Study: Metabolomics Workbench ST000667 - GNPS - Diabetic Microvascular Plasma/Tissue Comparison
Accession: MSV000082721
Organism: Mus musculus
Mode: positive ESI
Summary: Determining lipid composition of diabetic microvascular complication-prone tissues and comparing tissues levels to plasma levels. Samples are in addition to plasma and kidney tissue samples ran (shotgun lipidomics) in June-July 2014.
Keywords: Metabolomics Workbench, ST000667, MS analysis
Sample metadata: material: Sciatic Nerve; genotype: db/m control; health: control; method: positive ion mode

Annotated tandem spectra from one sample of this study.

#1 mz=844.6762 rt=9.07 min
MZ:184.0730; y:4; ann:C5H15NO4P+ / MZ:659.5901; y:17 / MZ:703.6573; y:86; ann:C46H87O4+ (C2H8NO4P lost) / MZ:844.6774; y:100; ann:C48H95NO8P+ (precursor)
Identity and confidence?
The ion is C48H95NO8P+. Confidence 1.00.

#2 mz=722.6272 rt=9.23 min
MZ:59.0640; y:1 / MZ:263.2387; y:1; ann:C18H31O+ / MZ:407.3156; y:6; ann:C25H43O4+ / MZ:409.3331; y:2; ann:C25H45O4+ / MZ:421.3302; y:18; ann:C26H45O4+ / MZ:423.3456; y:21; ann:C26H47O4+ / MZ:425.3619; y:22; ann:C26H49O4+ / MZ:449.3640; y:2; ann:C28H49O4+ / MZ:451.3807; y:2; ann:C28H51O4+ / MZ:521.4542; y:1 / MZ:535.4642; y:1 / MZ:549.4861; y:5; ann:C35H65O4+ (C9H19NO2 lost) / MZ:577.5172; y:1 / MZ:603.5320; y:33; ann:C39H71O4+ (C5H13NO2 lost) / MZ:617.5464; y:8 / MZ:705.5991; y:1 / MZ:722.6260; y:100; ann:C44H84NO6+ (precursor)
What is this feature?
Ion C44H84NO6+, likely [M+NH4]+ of C44H80O6; structure open. Confidence 0.97.

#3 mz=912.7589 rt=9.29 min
MZ:277.2162; y:11; ann:C18H29O2+ / MZ:599.5038; y:5; ann:C39H67O4+ / MZ:601.5168; y:38; ann:C39H69O4+ / MZ:613.4802; y:53; ann:C39H65O5+ / MZ:615.4958; y:46; ann:C39H67O5+ / MZ:877.7238; y:3 / MZ:895.7334; y:100; ann:C57H99O7+ (NH3 lost) / MZ:912.7567; y:70; ann:C57H102NO7+ (precursor)
Best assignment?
C57H98O7, [M+NH4]+: TG 54:6;O or an isomer (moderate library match).

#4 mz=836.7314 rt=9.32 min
MZ:251.2019; y:2 / MZ:521.4573; y:3 / MZ:523.4733; y:7; ann:C33H63O4+ / MZ:535.4271; y:2 / MZ:537.4526; y:9; ann:C33H61O5+ / MZ:545.4533; y:2 / MZ:547.4758; y:2 / MZ:549.4857; y:22; ann:C35H65O4+ / MZ:551.5004; y:15; ann:C35H67O4+ / MZ:563.4645; y:73; ann:C35H63O5+ / MZ:565.4825; y:18; ann:C35H65O5+ / MZ:577.5117; y:8 / MZ:591.4944; y:16 / MZ:651.5355; y:2 / MZ:819.6997; y:29 / MZ:836.7278; y:100; ann:C51H98NO7+ (precursor)
Which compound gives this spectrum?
Precursor ion composition C51H98NO7+; no structure assigned.

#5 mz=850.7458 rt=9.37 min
MZ:532.4988; y:3 / MZ:537.4825; y:4 / MZ:549.4836; y:20 / MZ:551.4681; y:10; ann:C34H63O5+ / MZ:563.4803; y:8 / MZ:565.4878; y:5 / MZ:576.5020; y:3; ann:C36H66NO4+ / MZ:577.4833; y:38; ann:C36H65O5+ / MZ:579.4954; y:22; ann:C36H67O5+ / MZ:591.4976; y:12; ann:C37H67O5+ / MZ:599.5016; y:3 / MZ:605.4929; y:5 / MZ:605.5204; y:5 / MZ:605.5452; y:2 / MZ:680.6272; y:2 / MZ:703.6041; y:2 / MZ:767.6246; y:4 / MZ:768.6205; y:33 / MZ:785.6106; y:2 / MZ:785.6492; y:3 / MZ:799.6177; y:3 / MZ:799.6462; y:2 / MZ:803.6216; y:3 / MZ:815.6562; y:12 / MZ:815.6990; y:1 / MZ:817.6343; y:3 / MZ:833.7225; y:22; ann:C52H97O7+ (NH3 lost) / MZ:850.7452; y:100; ann:C52H100NO7+ (precursor)
Best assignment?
The ion is C52H100NO7+. Confidence 0.93.

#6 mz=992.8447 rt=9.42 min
MZ:264.2697; y:7; ann:C18H34N+ / MZ:427.3083; y:4 / MZ:530.5298; y:5 / MZ:548.5385; y:18; ann:C36H70NO2+ / MZ:566.5527; y:3 / MZ:974.8372; y:100; ann:C60H112NO8+ (H2O lost) / MZ:992.8441; y:60; ann:C60H114NO9+ (precursor)
Which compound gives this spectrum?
Ion C60H114NO9+, likely [M+H]+ of C60H113NO9; structure open. Likely class: Sphingolipids. Confidence 0.98.
Possible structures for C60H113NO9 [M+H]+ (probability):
  CCCCCCCCC=CCCCCCCCC(=O)OCC1OC(OCC(NC(=O)CCCCCCCCCCCCCCCCC)C(O)C=CCCCCCCCCCCCCC)C(O)C(O)C1O (in silico): 9%
  CCCCCCC=CCCCCCCCCCC(=O)OC1C(OCC(NC(=O)CCCCCCCCCCCCCCCCC)C(O)C=CCCCCCCCCCCCCC)OC(CO)C(O)C1O (in silico): 6%
  other: 85%

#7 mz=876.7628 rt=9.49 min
MZ:549.4809; y:2 / MZ:561.4871; y:2; ann:C36H65O4+ / MZ:563.4710; y:2; ann:C35H63O5+ / MZ:563.5043; y:7; ann:C36H67O4+ / MZ:565.4987; y:2 / MZ:575.5023; y:9; ann:C37H67O4+ / MZ:576.5018; y:3; ann:C36H66NO4+ / MZ:577.4854; y:24; ann:C36H65O5+ / MZ:577.5263; y:5 / MZ:579.5012; y:7; ann:C36H67O5+ / MZ:589.4787; y:8 / MZ:589.5090; y:2 / MZ:591.4980; y:6; ann:C37H67O5+ / MZ:603.4966; y:42; ann:C38H67O5+ / MZ:604.5317; y:3; ann:C38H70NO4+ / MZ:605.5133; y:9; ann:C38H69O5+ / MZ:617.5103; y:8; ann:C39H69O5+ / MZ:631.5115; y:2 / MZ:689.6263; y:2; ann:C41H85O7+ (C13H17N lost) / MZ:689.6605; y:2 / MZ:690.6451; y:5 / MZ:691.6445; y:25 / MZ:794.6334; y:9 / MZ:858.7460; y:3 / MZ:859.7309; y:19 / MZ:859.7633; y:4 / MZ:871.7234; y:4 / MZ:876.7607; y:100; ann:C54H102NO7+ (precursor)
Annotation?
The ion is C54H102NO7+. Likely class: Glycerolipids. Confidence 0.95.

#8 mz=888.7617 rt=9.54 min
MZ:259.2070; y:1 / MZ:277.2155; y:7; ann:C18H29O2+ / MZ:279.2310; y:1 / MZ:571.4714; y:2; ann:C37H63O4+ / MZ:573.4841; y:2 / MZ:575.5015; y:30; ann:C37H67O4+ / MZ:577.5186; y:29; ann:C37H69O4+ / MZ:587.4631; y:2 / MZ:589.4810; y:38; ann:C37H65O5+ / MZ:591.4958; y:12; ann:C37H67O5+ / MZ:597.4847; y:3 / MZ:601.5172; y:2 / MZ:603.5341; y:4; ann:C39H71O4+ / MZ:615.4960; y:55; ann:C39H67O5+ / MZ:617.5121; y:14; ann:C39H69O5+ / MZ:703.6556; y:1 / MZ:853.7249; y:11; ann:C55H97O6+ (H2O + NH3 lost) / MZ:871.7366; y:60; ann:C55H99O7+ (NH3 lost) / MZ:888.7627; y:100; ann:C55H102NO7+ (precursor)
Which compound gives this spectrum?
Ion C55H102NO7+, likely [M+NH4]+ of C55H98O7; structure open. Likely class: Glycerolipids. Confidence 0.99.

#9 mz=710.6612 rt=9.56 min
MZ:264.2672; y:2 / MZ:311.2545; y:2 / MZ:325.2762; y:5 / MZ:339.2892; y:29; ann:C21H39O3+ / MZ:411.3817; y:36; ann:C26H51O3+ / MZ:425.3998; y:4; ann:C27H53O3+ / MZ:439.4130; y:5; ann:C28H55O3+ / MZ:675.6240; y:100 / MZ:693.6310; y:4 / MZ:710.6639; y:36; ann:C44H88NO5+ (precursor)
What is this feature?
[M+NH4]+ of DG 18:1_23:0, C44H84O5 (rule-based lipid annotation).

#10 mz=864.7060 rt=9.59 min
MZ:279.2333; y:3 / MZ:519.4393; y:2 / MZ:549.4874; y:4; ann:C35H65O4+ / MZ:551.5011; y:25; ann:C35H67O4+ / MZ:563.4706; y:3 / MZ:565.4816; y:15; ann:C35H65O5+ / MZ:567.4381; y:3 / MZ:577.5166; y:14; ann:C37H69O4+ / MZ:591.4966; y:100; ann:C37H67O5+ / MZ:593.5172; y:3 / MZ:599.4995; y:5 / MZ:847.7352; y:37
What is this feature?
Ion formula probably C55H94NO6+.

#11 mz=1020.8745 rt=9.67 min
MZ:264.2688; y:7; ann:C18H34N+ / MZ:558.5604; y:5 / MZ:576.5703; y:12; ann:C38H74NO2+ / MZ:1002.8660; y:100; ann:C62H116NO8+ (H2O lost) / MZ:1020.8733; y:41; ann:C62H118NO9+ (precursor)
Which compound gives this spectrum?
Ion C62H118NO9+, likely [M+H]+ of C62H117NO9; structure open. Likely class: Sphingolipids. Confidence 0.96.
Possible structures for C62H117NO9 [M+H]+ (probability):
  CCCCCCC=CCCCCCCCCCC(=O)OC1C(OCC(NC(=O)CCCCCCCCCCCCCCCCCCC)C(O)C=CCCCCCCCCCCCCC)OC(CO)C(O)C1O (in silico): 9%
  CCCCCCCCC=CCCCCCCCC(=O)OCC1OC(OCC(NC(=O)CCCCCCCCCCCCCCCCCCC)C(O)C=CCCCCCCCCCCCCC)C(O)C(O)C1O (in silico): 5%
  other: 86%

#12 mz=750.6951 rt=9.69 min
MZ:339.2901; y:41; ann:C21H39O3+ / MZ:451.4134; y:49; ann:C29H55O3+ / MZ:579.5267; y:3 / MZ:707.5071; y:3 / MZ:715.6559; y:100; ann:C47H87O4+ (H2O + NH3 lost) / MZ:733.6714; y:13; ann:C47H89O5+ (NH3 lost) / MZ:750.6938; y:65; ann:C47H92NO5+ (precursor)
Annotation?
Head-group and chain ions give diacylglycerol: DG 18:1_26:1, C47H88O5, [M+NH4]+.

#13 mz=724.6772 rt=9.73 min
MZ:339.2901; y:37; ann:C21H39O3+ / MZ:425.3988; y:45; ann:C27H53O3+ / MZ:689.6431; y:100; ann:C45H85O4+ (H2O + NH3 lost) / MZ:707.6548; y:5; ann:C45H87O5+ (NH3 lost) / MZ:724.6823; y:30; ann:C45H90NO5+ (precursor)
What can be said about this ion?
Ion C45H90NO5+, likely [M+NH4]+ of C45H86O5; structure open. Confidence 1.00.

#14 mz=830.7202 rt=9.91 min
MZ:261.2202; y:1 / MZ:263.2384; y:1 / MZ:311.2581; y:1; ann:C19H35O3+ / MZ:313.2747; y:1 / MZ:337.2754; y:2; ann:C21H37O3+ / MZ:531.4391; y:5; ann:C34H59O4+ / MZ:533.4551; y:18; ann:C34H61O4+ / MZ:535.4705; y:7; ann:C34H63O4+ / MZ:545.4562; y:4; ann:C35H61O4+ / MZ:547.4701; y:6; ann:C35H63O4+ / MZ:549.4869; y:2; ann:C35H65O4+ / MZ:557.4519; y:6 / MZ:559.4698; y:17; ann:C36H63O4+ / MZ:561.4852; y:4; ann:C36H65O4+ / MZ:563.5002; y:1 / MZ:571.4689; y:7; ann:C37H63O4+ / MZ:573.4863; y:23; ann:C37H65O4+ / MZ:575.5003; y:12; ann:C37H67O4+ / MZ:585.4858; y:4; ann:C38H65O4+ / MZ:587.5020; y:3; ann:C38H67O4+ / MZ:589.5170; y:2; ann:C38H69O4+ / MZ:599.4994; y:2 / MZ:601.5159; y:7; ann:C39H69O4+ / MZ:795.6838; y:1; ann:C52H91O5+ (H2O + NH3 lost) / MZ:813.6900; y:10 / MZ:823.6758; y:2 / MZ:828.0535; y:1 / MZ:830.7206; y:100; ann:C52H96NO6+ (precursor)
Identity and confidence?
The ion is C52H96NO6+. Confidence 0.99.

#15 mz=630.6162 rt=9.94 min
MZ:252.2707; y:4 / MZ:262.2565; y:3 / MZ:264.2691; y:42; ann:C18H34N+ / MZ:280.2641; y:1 / MZ:282.2802; y:6; ann:C18H36NO+ / MZ:600.6287; y:3 / MZ:612.6010; y:20 / MZ:630.6174; y:100; ann:C42H80NO2+ (precursor)
Identity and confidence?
Formula only (level 4): ion C42H80NO2+; adduct uncertain.

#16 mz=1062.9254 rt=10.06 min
MZ:264.2686; y:4; ann:C18H34N+ / MZ:600.6060; y:5; ann:C41H78NO+ / MZ:618.6152; y:13; ann:C41H80NO2+ / MZ:636.6256; y:2 / MZ:1044.9105; y:100; ann:C65H122NO8+ (H2O lost) / MZ:1062.9202; y:60; ann:C65H124NO9+ (precursor)
Which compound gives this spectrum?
Ion C65H124NO9+, likely [M+H]+ of C65H123NO9; structure open. Likely class: Sphingolipids. Confidence 0.96.
Possible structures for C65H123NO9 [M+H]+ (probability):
  CCCCCCC=CCCCCCCCCCC(=O)OC1C(OCC(NC(=O)CCCCCCCCCCCCCCCCCCCCCC)C(O)C=CCCCCCCCCCCCCC)OC(CO)C(O)C1O (in silico): 9%
  CCCCCCCCC=CCCCCCCCC(=O)OCC1OC(OCC(NC(=O)CCCCCCCCCCCCCCCCCCCCCC)C(O)C=CCCCCCCCCCCCCC)C(O)C(O)C1O (in silico): 4%
  other: 87%

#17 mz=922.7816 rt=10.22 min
MZ:203.1810; y:1 / MZ:269.2246; y:1 / MZ:287.2360; y:2; ann:C20H31O+ / MZ:313.2517; y:1; ann:C22H33O+ / MZ:337.2740; y:2; ann:C21H37O3+ / MZ:339.2873; y:2 / MZ:575.4988; y:9 / MZ:599.4993; y:5 / MZ:601.5160; y:29; ann:C39H69O4+ / MZ:603.5311; y:2; ann:C39H71O4+ / MZ:623.5003; y:11; ann:C41H67O4+ / MZ:625.5157; y:14; ann:C41H69O4+ / MZ:627.5335; y:1 / MZ:649.5123; y:6 / MZ:651.5313; y:2; ann:C43H71O4+ / MZ:887.7491; y:1; ann:C59H99O5+ (H2O + NH3 lost) / MZ:905.7518; y:16 / MZ:919.8205; y:1 / MZ:922.7786; y:100; ann:C59H104NO6+ (precursor)
Annotation?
The ion is best explained as C59H104NO6+.

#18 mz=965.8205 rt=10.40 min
MZ:59.0647; y:8 / MZ:116.1068; y:1 / MZ:135.0067; y:1 / MZ:295.2403; y:1 / MZ:550.4781; y:2 / MZ:853.7303; y:1 / MZ:854.7195; y:2; ann:C54H96NO6+ (C7H13N lost) / MZ:854.7401; y:2; ann:C58H96NO3+ (C3H13NO3 lost) / MZ:880.7393; y:33; ann:C56H98NO6+ (C5H11N lost) / MZ:882.7524; y:2; ann:C56H100NO6+ (C5H9N lost) / MZ:883.7426; y:4; ann:C59H97NO4+• / MZ:905.6967; y:7 / MZ:921.7257; y:5 / MZ:929.7003; y:2 / MZ:948.6728; y:4 / MZ:965.8217; y:100; ann:C61H109N2O6+ (precursor)
What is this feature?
The ion is C61H109N2O6+. This ion alone may not settle the call. Confidence 0.91.

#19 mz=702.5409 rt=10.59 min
MZ:265.2486; y:2 / MZ:266.2857; y:5; ann:C18H36N+ / MZ:311.2563; y:6; ann:C19H35O3+ / MZ:313.2737; y:17; ann:C19H37O3+ / MZ:339.2889; y:74; ann:C21H39O3+ / MZ:364.2584; y:28 / MZ:390.2754; y:7; ann:C20H41NO4P+ / MZ:390.2934; y:2 / MZ:392.2962; y:4 / MZ:419.2474; y:3 / MZ:684.5137; y:4 / MZ:702.5372; y:100; ann:C39H77NO7P+ (precursor)
Best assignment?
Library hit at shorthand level: PE O-34:2 | C39H76NO7P | [M+H]+.

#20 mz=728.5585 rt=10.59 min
MZ:292.2957; y:2 / MZ:339.2890; y:73; ann:C21H39O3+ / MZ:390.2759; y:38; ann:C20H41NO4P+ / MZ:464.3056; y:2 / MZ:587.5399; y:2 / MZ:710.5397; y:2 / MZ:710.5679; y:2 / MZ:728.5547; y:100; ann:C41H79NO7P+ (precursor)
Identity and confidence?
[M+H]+ of PE O-36:3, C41H78NO7P. Confidence 0.94.

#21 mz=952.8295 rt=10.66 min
MZ:265.2547; y:1 / MZ:287.2368; y:1; ann:C20H31O+ / MZ:295.2369; y:1 / MZ:313.2516; y:1; ann:C22H33O+ / MZ:339.2909; y:1; ann:C21H39O3+ / MZ:367.3148; y:1 / MZ:577.5068; y:1 / MZ:599.4954; y:1 / MZ:601.5063; y:1 / MZ:603.5356; y:5; ann:C39H71O4+ / MZ:605.5491; y:6; ann:C39H73O4+ / MZ:625.5189; y:3; ann:C41H69O4+ / MZ:629.5494; y:3; ann:C41H73O4+ / MZ:631.5605; y:7 / MZ:651.5327; y:8; ann:C43H71O4+ / MZ:653.5504; y:13; ann:C43H73O4+ / MZ:655.5756; y:3 / MZ:679.5612; y:2 / MZ:917.7935; y:1; ann:C61H105O5+ (H2O + NH3 lost) / MZ:935.8019; y:12; ann:C61H107O6+ (NH3 lost) / MZ:949.7491; y:1 / MZ:952.8274; y:100; ann:C61H110NO6+ (precursor)
Annotation?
[M+NH4]+ of TG 58:6, C61H106O6 (rule-based lipid annotation).

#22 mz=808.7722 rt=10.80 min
MZ:313.2773; y:3 / MZ:509.4896; y:34 / MZ:521.4508; y:3 / MZ:523.4617; y:4 / MZ:535.5063; y:100; ann:C35H67O3+ / MZ:537.5228; y:66; ann:C35H69O3+ / MZ:549.4839; y:25 / MZ:551.5073; y:5 / MZ:563.5412; y:39; ann:C37H71O3+ / MZ:565.5521; y:4 / MZ:591.5620; y:4 / MZ:791.7494; y:25 / MZ:808.7686; y:64; ann:C51H102NO5+ (precursor)
Identity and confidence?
TG O-48:1, C51H98O5, [M+NH4]+ (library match). Only the total of carbons and double bonds is known.
